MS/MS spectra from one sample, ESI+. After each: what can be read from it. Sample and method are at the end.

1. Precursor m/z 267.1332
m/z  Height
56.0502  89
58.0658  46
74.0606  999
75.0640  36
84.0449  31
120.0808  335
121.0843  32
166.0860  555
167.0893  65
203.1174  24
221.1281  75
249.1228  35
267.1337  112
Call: H-Thr-Phe-OH, C13H18N2O4, [M+H]+, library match (level 2). SMILES CC(O)C(N)C(=O)NC(Cc1ccccc1)C(=O)O. tR 63 s.
Peak formulas, by exact mass: 56.0502 C3H6N+ | 58.0658 C3H8N+ | 74.0606 C3H8NO+ | 84.0449 C4H6NO+ | 120.0808 C8H10N+ phenylalanine immonium | 166.0860 C9H12NO2+ (piece *NC(Cc1ccccc1)C(=O)O) | 203.1174 C12H15N2O+ loss of CH2O2 + H2O | 221.1281 C12H17N2O2+ loss of CH2O2 | 249.1228 C13H17N2O3+ loss of H2O | 267.1337 C13H19N2O4+ (precursor)

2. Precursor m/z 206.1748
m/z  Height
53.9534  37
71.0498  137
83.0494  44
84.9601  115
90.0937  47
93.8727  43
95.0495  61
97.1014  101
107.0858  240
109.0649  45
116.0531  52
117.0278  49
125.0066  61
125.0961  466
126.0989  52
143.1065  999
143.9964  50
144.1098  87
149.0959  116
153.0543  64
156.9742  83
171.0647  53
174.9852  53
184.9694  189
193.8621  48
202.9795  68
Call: Likely formula C10H20O3 ([M+NH4]+, ion C10H24NO3+). tR 54 s.
Peak formulas, by exact mass: 71.0498 C4H7O+ | 83.0494 C5H7O+ | 95.0495 C6H7O+ | 97.1014 C7H13+ | 107.0858 C8H11+ loss of C2H13NO3 | 109.0649 C7H9O+ loss of C3H15NO2 | 125.0961 C8H13O+ loss of C2H11NO2 | 143.1065 C8H15O2+ loss of C2H9NO

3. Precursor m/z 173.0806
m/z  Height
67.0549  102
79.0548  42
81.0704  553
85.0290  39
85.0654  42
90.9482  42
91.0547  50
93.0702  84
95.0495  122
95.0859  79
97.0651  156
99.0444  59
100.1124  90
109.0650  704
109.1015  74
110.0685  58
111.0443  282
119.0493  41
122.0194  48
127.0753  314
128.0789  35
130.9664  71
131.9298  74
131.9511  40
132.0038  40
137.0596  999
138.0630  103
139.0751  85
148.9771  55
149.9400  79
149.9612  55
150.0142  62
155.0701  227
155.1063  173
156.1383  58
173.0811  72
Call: Composition C8H13O4+; not identified further. tR 83 s.
Peak formulas, by exact mass: 67.0549 C5H7+ | 79.0548 C6H7+ loss of C2H6O4 | 81.0704 C6H9+ loss of C2H4O4 | 85.0654 C5H9O+ loss of C3H4O3 | 91.0547 C7H7+ loss of CH6O4 | 93.0702 C7H9+ loss of CH4O4 | 95.0495 C6H7O+ loss of C2H6O3 | 95.0859 C7H11+ loss of CH2O4 | 97.0651 C6H9O+ loss of C2H4O3 | 99.0444 C5H7O2+ loss of C3H6O2 | 109.0650 C7H9O+ loss of CH2O2 + H2O | 111.0443 C6H7O2+ loss of C2H6O2 | 119.0493 C8H7O+ loss of 3 H2O | 127.0753 C7H11O2+ loss of CH2O2 | 137.0596 C8H9O2+ loss of 2 H2O | 155.0701 C8H11O3+ loss of H2O | 173.0811 C8H13O4+ (precursor)

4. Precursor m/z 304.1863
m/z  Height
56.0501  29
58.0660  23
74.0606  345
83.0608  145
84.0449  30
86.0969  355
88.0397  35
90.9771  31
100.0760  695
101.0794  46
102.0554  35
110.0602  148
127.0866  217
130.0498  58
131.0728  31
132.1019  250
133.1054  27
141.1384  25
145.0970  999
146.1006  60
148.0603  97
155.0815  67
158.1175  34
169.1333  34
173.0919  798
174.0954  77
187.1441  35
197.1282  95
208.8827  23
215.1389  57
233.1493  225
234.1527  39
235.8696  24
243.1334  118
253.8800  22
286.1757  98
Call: Likely formula C13H25N3O5 ([M+H]+, ion C13H26N3O5+). tR 64 s.
Candidates for C13H25N3O5 [M+H]+, with the chance of each: 11% Ala-Thr-Leu, CC(C)CC(NC(=O)C(NC(=O)C(C)N)C(C)O)C(=O)O | 6% Thr-Ala-Leu, CC(C)CC(NC(=O)C(C)NC(=O)C(N)C(C)O)C(=O)O | 4% Ala-Thr-Ile, CCC(C)C(NC(=O)C(NC(=O)C(C)N)C(C)O)C(=O)O | 79% other
Peak formulas, by exact mass: 74.0606 C3H8NO+ | 83.0608 C4H7N2+ | 86.0969 C5H12N+ | 100.0760 C5H10NO+ | 110.0602 C6H8NO+ | 127.0866 C6H11N2O+ | 130.0498 C5H8NO3+ | 132.1019 C6H14NO2+ | 145.0970 C6H13N2O2+ | 148.0603 C5H10NO4+ | 155.0815 C7H11N2O2+ | 173.0919 C7H13N2O3+ | 197.1282 C10H17N2O2+ | 215.1389 C10H19N2O3+ loss of C3H7NO2 | 233.1493 C10H21N2O4+ loss of C3H5NO | 243.1334 C11H19N2O4+ loss of C2H7NO | 286.1757 C13H24N3O4+ loss of H2O

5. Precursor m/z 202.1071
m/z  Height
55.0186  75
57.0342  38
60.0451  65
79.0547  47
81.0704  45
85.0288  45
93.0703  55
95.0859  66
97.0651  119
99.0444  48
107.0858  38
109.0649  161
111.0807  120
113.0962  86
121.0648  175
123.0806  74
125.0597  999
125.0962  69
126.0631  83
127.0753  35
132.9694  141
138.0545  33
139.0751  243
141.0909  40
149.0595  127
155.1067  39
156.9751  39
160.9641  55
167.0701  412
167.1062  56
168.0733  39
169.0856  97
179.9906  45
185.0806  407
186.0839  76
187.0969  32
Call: Composition C9H16NO4+; not identified further. tR 57 s.
Peak formulas, by exact mass: 55.0186 C3H3O+ | 79.0547 C6H7+ | 81.0704 C6H9+ | 85.0288 C4H5O2+ | 93.0703 C7H9+ | 95.0859 C7H11+ | 97.0651 C6H9O+ | 99.0444 C5H7O2+ | 109.0649 C7H9O+ loss of C2H7NO3 | 111.0807 C7H11O+ loss of C2H5NO3 | 113.0962 C7H13O+ loss of C2H3NO3 | 121.0648 C8H9O+ loss of CH7NO3 | 123.0806 C8H11O+ loss of CH5NO3 | 125.0597 C7H9O2+ loss of C2H7NO2 | 125.0962 C8H13O+ loss of CH3NO3 | 139.0751 C8H11O2+ loss of CH5NO2 | 141.0909 C8H13O2+ loss of CH3NO2 | 149.0595 C9H9O2+ loss of 2 H2O + NH3 | 167.0701 C9H11O3+ loss of H2O + NH3 | 185.0806 C9H13O4+ loss of NH3

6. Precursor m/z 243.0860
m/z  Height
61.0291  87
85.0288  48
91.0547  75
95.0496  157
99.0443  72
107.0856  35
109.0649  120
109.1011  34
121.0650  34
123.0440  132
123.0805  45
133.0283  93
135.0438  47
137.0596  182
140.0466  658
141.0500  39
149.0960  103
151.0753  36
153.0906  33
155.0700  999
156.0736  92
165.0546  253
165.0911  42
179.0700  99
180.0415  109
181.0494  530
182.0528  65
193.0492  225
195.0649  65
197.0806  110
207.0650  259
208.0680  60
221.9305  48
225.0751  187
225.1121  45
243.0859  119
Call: Likely formula C11H14O6 ([M+H]+, ion C11H15O6+). tR 78 s.
Candidates for C11H14O6 [M+H]+, with the chance of each: 48% 2,3-dihydroxy-1-(4-hydroxy-3,5-dimethoxyphenyl)propan-1-one, COc1cc(C(=O)C(O)CO)cc(OC)c1O | 4% methyl 2-hydroxy-2-(4-hydroxy-3,5-dimethoxyphenyl)acetate, COC(=O)C(O)c1cc(OC)c(O)c(OC)c1 | 48% other
Peak formulas, by exact mass: 61.0291 C2H5O2+ | 85.0288 C4H5O2+ | 91.0547 C7H7+ | 95.0496 C6H7O+ | 99.0443 C5H7O2+ | 109.0649 C7H9O+ | 123.0440 C7H7O2+ | 123.0805 C8H11O+ | 133.0283 C8H5O2+ | 135.0438 C8H7O2+ | 137.0596 C8H9O2+ | 140.0466 C7H8O3+• | 155.0700 C8H11O3+ loss of C3H4O3 | 165.0546 C9H9O3+ loss of C2H6O3 | 165.0911 C10H13O2+ loss of CH2O4 | 179.0700 C10H11O3+ loss of CH2O2 + H2O | 180.0415 C9H8O4+• | 181.0494 C9H9O4+ loss of C2H6O2 | 193.0492 C10H9O4+ loss of CH6O2 | 195.0649 C10H11O4+ loss of CH4O2 | 197.0806 C10H13O4+ loss of CH2O2 | 207.0650 C11H11O4+ loss of 2 H2O | 225.0751 C11H13O5+ loss of H2O | 243.0859 C11H15O6+ (precursor)

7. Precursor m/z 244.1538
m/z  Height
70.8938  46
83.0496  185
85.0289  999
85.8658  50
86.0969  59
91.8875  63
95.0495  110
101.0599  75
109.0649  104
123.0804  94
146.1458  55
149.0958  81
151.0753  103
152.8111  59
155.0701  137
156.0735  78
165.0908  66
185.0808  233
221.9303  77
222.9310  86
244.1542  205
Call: Composition C12H22NO4+; not identified further. tR 82 s.
Peak formulas, by exact mass: 83.0496 C5H7O+ | 85.0289 C4H5O2+ | 86.0969 C5H12N+ | 95.0495 C6H7O+ | 101.0599 C5H9O2+ | 109.0649 C7H9O+ | 123.0804 C8H11O+ | 149.0958 C10H13O+ loss of C2H9NO3 | 151.0753 C9H11O2+ loss of C3H11NO2 | 155.0701 C8H11O3+ loss of C4H11NO | 165.0908 C10H13O2+ loss of C2H9NO2 | 185.0808 C9H13O4+ loss of C3H9N | 244.1542 C12H22NO4+ (precursor)

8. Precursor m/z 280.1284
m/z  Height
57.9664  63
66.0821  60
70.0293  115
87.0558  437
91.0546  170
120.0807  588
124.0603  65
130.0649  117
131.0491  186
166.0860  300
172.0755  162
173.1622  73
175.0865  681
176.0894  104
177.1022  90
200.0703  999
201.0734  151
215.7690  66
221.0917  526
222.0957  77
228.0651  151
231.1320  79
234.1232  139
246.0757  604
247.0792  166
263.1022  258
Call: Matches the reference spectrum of asparaginyl-phenylalanine. Formula C13H17N3O4, ion [M+H]+, structure NC(=O)CC(N)C(=O)NC(Cc1ccccc1)C(=O)O. tR 54 s.
Peak formulas, by exact mass: 70.0293 C3H4NO+ | 87.0558 C3H7N2O+ | 91.0546 C7H7+ benzyl/tropylium | 120.0807 C8H10N+ phenylalanine immonium | 130.0649 C9H8N+ | 131.0491 C9H7O+ | 166.0860 C9H12NO2+ (piece *NC(Cc1ccccc1)C(=O)O) | 172.0755 C11H10NO+ | 175.0865 C10H11N2O+ | 177.1022 C10H13N2O+ | 200.0703 C12H10NO2+ loss of CH8N2O2 | 221.0917 C11H13N2O3+ (piece *C(N)C(=O)NC(Cc1ccccc1)C(=O)O) | 234.1232 C12H16N3O2+ loss of CH2O2 | 263.1022 C13H15N2O4+ loss of NH3

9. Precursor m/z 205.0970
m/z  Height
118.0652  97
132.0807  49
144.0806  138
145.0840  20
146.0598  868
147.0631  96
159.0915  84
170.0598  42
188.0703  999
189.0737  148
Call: [M+H]+ of Tryptophan (C11H12N2O2); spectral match. NC(Cc1c[nH]c2ccccc12)C(=O)O The spectrum does not separate it from O=C(O)CNCc1c[nH]c2ccccc12. tR 61 s.
Peak formulas, by exact mass: 118.0652 C8H8N+ loss of C3H5NO2 | 132.0807 C9H10N+ loss of C2H3NO2 | 144.0806 C10H10N+ loss of CH3NO2 | 146.0598 C9H8NO+ loss of C2H5NO | 159.0915 C10H11N2+ loss of CH2O2 | 170.0598 C11H8NO+ loss of H2O + NH3 | 188.0703 C11H10NO2+ loss of NH3

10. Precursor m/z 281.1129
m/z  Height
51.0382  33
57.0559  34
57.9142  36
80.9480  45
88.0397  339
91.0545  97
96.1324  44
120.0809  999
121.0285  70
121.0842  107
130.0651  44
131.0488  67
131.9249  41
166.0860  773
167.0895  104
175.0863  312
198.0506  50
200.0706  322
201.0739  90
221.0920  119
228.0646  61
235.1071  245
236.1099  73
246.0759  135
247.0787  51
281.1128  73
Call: [M+H]+ of Asp-Phe (C13H16N2O5); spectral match. NC(CC(=O)O)C(O)=NC(Cc1ccccc1)C(=O)O. tR 67 s.
Peak formulas, by exact mass: 88.0397 C3H6NO2+ | 91.0545 C7H7+ benzyl/tropylium | 120.0809 C8H10N+ phenylalanine immonium | 130.0651 C9H8N+ | 131.0488 C9H7O+ | 166.0860 C9H12NO2+ | 175.0863 C10H11N2O+ | 200.0706 C12H10NO2+ loss of CH7NO3 | 221.0920 C11H13N2O3+ (piece *C(N)C(O)=NC(Cc1ccccc1)C(=O)O) | 235.1071 C12H15N2O3+ loss of CH2O2 | 246.0759 C13H12NO4+ loss of H2O + NH3 | 281.1128 C13H17N2O5+ (precursor)

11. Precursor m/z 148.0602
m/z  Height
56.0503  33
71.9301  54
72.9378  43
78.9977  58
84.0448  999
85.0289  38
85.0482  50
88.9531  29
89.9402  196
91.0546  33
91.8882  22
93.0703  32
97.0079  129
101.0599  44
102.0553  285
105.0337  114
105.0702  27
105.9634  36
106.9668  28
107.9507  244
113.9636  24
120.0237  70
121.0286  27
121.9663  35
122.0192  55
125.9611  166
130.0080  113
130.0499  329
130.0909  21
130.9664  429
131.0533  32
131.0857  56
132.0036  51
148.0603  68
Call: glutamic acid, NC(CCC(=O)O)C(=O)O; C5H9NO4, [M+H]+. No standard was run. tR 51 s.
Candidates for C5H9NO4 [M+H]+, with the chance of each: 94% glutamic acid, NC(CCC(=O)O)C(=O)O | 6% other
Peak formulas, by exact mass: 84.0448 C4H6NO+ loss of CH2O2 + H2O | 102.0553 C4H8NO2+ loss of CH2O2 | 130.0499 C5H8NO3+ loss of H2O | 148.0603 C5H10NO4+ (precursor)

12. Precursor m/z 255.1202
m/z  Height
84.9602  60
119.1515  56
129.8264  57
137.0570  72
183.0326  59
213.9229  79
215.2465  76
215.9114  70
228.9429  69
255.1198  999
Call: No annotation. tR 49 s.

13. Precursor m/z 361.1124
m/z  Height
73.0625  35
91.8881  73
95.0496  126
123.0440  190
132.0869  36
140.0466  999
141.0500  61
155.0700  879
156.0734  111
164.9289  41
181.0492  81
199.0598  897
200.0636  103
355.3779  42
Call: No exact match. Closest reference: 1-O-(3,4,5-Trimethoxybenzoyl)-b-D-glucopyranoside, COc1cc(C(=O)OC2OC(CO)C(O)C(O)C2O)cc(OC)c1OC ([M+H]+ 375.1286), shifted by -14.0157 (-CH2). So [M+H]+ of C15H20O10. Treat the relationship as a lead only. tR 62 s.
Peak formulas, by exact mass: 95.0496 C6H7O+ | 123.0440 C7H7O2+ | 140.0466 C7H8O3+• | 155.0700 C8H11O3+ | 181.0492 C9H9O4+ | 199.0598 C9H11O5+

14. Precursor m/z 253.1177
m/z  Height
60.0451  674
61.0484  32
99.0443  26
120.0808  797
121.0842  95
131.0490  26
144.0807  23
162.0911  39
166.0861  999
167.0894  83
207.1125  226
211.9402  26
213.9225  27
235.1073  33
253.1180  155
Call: Neutral formula C12H16N2O4 ([M+H]+); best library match Ser-phe, SMILES NC(CO)C(=O)NC(Cc1ccccc1)C(=O)O. tR 52 s.
Peak formulas, by exact mass: 60.0451 C2H6NO+ | 120.0808 C8H10N+ phenylalanine immonium | 131.0490 C9H7O+ | 144.0807 C10H10N+ | 162.0911 C10H12NO+ loss of C2H5NO3 | 166.0861 C9H12NO2+ (piece *NC(Cc1ccccc1)C(=O)O) | 207.1125 C11H15N2O2+ loss of CH2O2 | 235.1073 C12H15N2O3+ loss of H2O | 253.1180 C12H17N2O4+ (precursor)

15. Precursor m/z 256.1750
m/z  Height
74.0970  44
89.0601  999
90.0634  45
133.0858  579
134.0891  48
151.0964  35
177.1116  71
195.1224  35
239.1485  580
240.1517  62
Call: pentaethylene glycol, OCCOCCOCCOCCOCCO; C10H22O6, [M+NH4]+. No standard was run. tR 60 s.
Candidates for C10H22O6 [M+NH4]+, with the chance of each: 91% pentaethylene glycol, OCCOCCOCCOCCOCCO | 9% other
Peak formulas, by exact mass: 89.0601 C4H9O2+ (piece *CCOCCO) | 133.0858 C6H13O3+ (piece *CCOCCOCCO) | 177.1116 C8H17O4+ (piece *CCOCCOCCOCCO) | 239.1485 C10H23O6+ loss of NH3

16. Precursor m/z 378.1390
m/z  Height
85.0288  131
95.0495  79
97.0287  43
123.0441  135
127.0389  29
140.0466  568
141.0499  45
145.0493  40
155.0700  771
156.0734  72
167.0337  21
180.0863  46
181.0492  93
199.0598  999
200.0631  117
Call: Glucosyringic acid, COc1cc(C(=O)O)cc(OC)c1OC1OC(CO)C(O)C(O)C1O or a close isomer (C15H20O10, [M+NH4]+). tR 61 s.
Candidates for C15H20O10 [M+NH4]+, with the chance of each: 40% Glucosyringic acid, COc1cc(C(=O)O)cc(OC)c1OC1OC(CO)C(O)C(O)C1O | 12% Benzoic acid + 1O, 2MeO, O-Hex, COc1cc(C(=O)OC2OC(CO)C(O)C(O)C2O)cc(OC)c1O | 48% other
Peak formulas, by exact mass: 85.0288 C4H5O2+ | 95.0495 C6H7O+ | 97.0287 C5H5O2+ | 123.0441 C7H7O2+ | 140.0466 C7H8O3+• | 155.0700 C8H11O3+ | 180.0863 C6H14NO5+ | 181.0492 C9H9O4+ | 199.0598 C9H11O5+

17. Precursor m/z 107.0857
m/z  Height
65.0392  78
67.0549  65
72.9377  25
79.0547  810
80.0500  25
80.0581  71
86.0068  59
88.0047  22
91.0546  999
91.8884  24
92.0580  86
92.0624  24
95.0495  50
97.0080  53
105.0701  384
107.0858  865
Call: Composition C8H11+; not identified further. tR 54 s.
Candidates for C8H12O [M+H-H2O]+, with the chance of each: 7% 2,5-dimethylcyclohexa-2,4-dien-1-ol, CC1=CC=C(C)C(O)C1 | 6% 1,5-dimethylcyclohexa-2,4-dien-1-ol, CC1=CC=CC(C)(O)C1 | 5% 1,4-dimethylcyclohexa-2,4-dien-1-ol, CC1=CCC(C)(O)C=C1 | 82% other
Peak formulas, by exact mass: 65.0392 C5H5+ loss of C3H6 | 67.0549 C5H7+ loss of C3H4 | 79.0547 C6H7+ loss of C2H4 | 91.0546 C7H7+ loss of CH4 | 107.0858 C8H11+ (precursor)

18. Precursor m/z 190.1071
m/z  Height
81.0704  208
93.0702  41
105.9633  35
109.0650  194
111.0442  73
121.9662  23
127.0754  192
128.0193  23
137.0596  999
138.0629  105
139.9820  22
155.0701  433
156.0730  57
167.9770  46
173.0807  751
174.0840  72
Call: Composition C8H16NO4+; not identified further. tR 83 s.
Peak formulas, by exact mass: 81.0704 C6H9+ | 93.0702 C7H9+ loss of CH7NO4 | 109.0650 C7H9O+ loss of CH7NO3 | 111.0442 C6H7O2+ loss of C2H9NO2 | 127.0754 C7H11O2+ loss of CH5NO2 | 137.0596 C8H9O2+ loss of 2 H2O + NH3 | 155.0701 C8H11O3+ loss of H2O + NH3 | 173.0807 C8H13O4+ loss of NH3

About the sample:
Sample origin: Homo sapiens
Mass spectrometer: Q Exactive
Study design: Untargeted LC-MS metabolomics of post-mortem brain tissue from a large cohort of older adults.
Material: brain tissue
Project: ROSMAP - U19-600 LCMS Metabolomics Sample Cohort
